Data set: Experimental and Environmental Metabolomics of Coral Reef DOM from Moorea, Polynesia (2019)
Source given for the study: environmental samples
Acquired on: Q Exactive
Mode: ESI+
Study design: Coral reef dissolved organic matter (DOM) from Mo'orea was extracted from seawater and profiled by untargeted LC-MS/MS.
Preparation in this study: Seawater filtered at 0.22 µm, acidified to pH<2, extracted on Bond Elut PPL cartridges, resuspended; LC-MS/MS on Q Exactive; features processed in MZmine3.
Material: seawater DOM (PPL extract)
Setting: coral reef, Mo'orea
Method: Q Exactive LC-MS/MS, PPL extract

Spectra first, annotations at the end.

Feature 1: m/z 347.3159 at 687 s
89.060 [100%]
151.097 [33%] C6H15O4+
133.086 [19%]
85.101 [18%] C6H13+
107.070 [4%] C4H11O3+
97.101 [2%]
83.086 [2%]
Feature 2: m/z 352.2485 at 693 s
159.117 [100%] C12H15+
271.206 [74%] C19H27O+ (loss of CH7NO3)
289.216 [74%] C19H29O2+ (loss of CH5NO2)
317.211 [64%] C20H29O3+ (loss of H2O + NH3)
185.133 [59%] C14H17+
201.164 [50%] C15H21+
81.070 [44%] C6H9+
109.101 [43%] C8H13+
334.254 [42%]
95.086 [40%] C7H11+
291.195 [36%] C18H27O3+ (loss of C2H7NO)
299.201 [35%] C20H27O2+ (loss of 2 H2O + NH3)
302.293 [34%]
229.159 [27%]
107.085 [26%] C8H11+
226.122 [25%]
124.120 [23%]
149.133 [22%] C11H17+
Feature 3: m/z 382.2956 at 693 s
128.071 [100%] C6H10NO2+
172.097 [85%] C8H14NO3+
228.160 [58%] C12H22NO3+
128.107 [32%] C7H14NO+
84.081 [25%] C5H10N+
184.133 [19%] C10H18NO2+
81.070 [9%] C6H9+
137.133 [4%]
95.086 [3%]
337.257 [2%]
Feature 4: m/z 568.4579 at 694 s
271.191 [100%] C15H27O4+
119.086 [69%] C9H11+
243.196 [54%] C14H27O3+
93.070 [30%] C7H9+
137.096 [30%] C9H13O+
379.285 [21%] C23H39O4+
81.070 [20%] C6H9+
261.207 [18%] C14H29O4+
397.295 [15%] C23H41O5+
95.086 [10%] C7H11+
137.132 [10%] C10H17+
109.101 [10%] C8H13+
91.054 [8%] C7H7+
121.101 [6%] C9H13+
99.117 [5%] C7H15+
210.185 [5%] C13H24NO+
99.080 [4%] C6H11O+
155.107 [4%]
Feature 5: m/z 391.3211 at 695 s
81.070 [100%] C6H9+
201.164 [98%] C15H21+
219.175 [98%] C15H23O+
137.133 [78%] C10H17+
161.133 [51%] C12H17+
237.185 [46%] C15H25O2+
95.086 [45%] C7H11+
149.023 [33%]
255.196 [24%] C15H27O3+
391.321 [18%] C25H43O3+ (precursor)
145.101 [18%] C11H13+
159.117 [18%] C12H15+
121.101 [17%] C9H13+
105.070 [15%] C8H9+
109.101 [14%] C8H13+
177.164 [13%] C13H21+
173.133 [13%] C13H17+
181.123 [12%] C11H17O2+

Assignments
1 (347.3159): The ion is C20H43O4+.
2 (352.2485): C20H34NO4+; most likely C20H30O4 as [M+NH4]+. No structure assigned.
3 (382.2956): Tentative composition C22H40NO4+.
4 (568.4579): Tentative composition C33H62NO6+.
5 (391.3211): The ion is C25H43O3+.
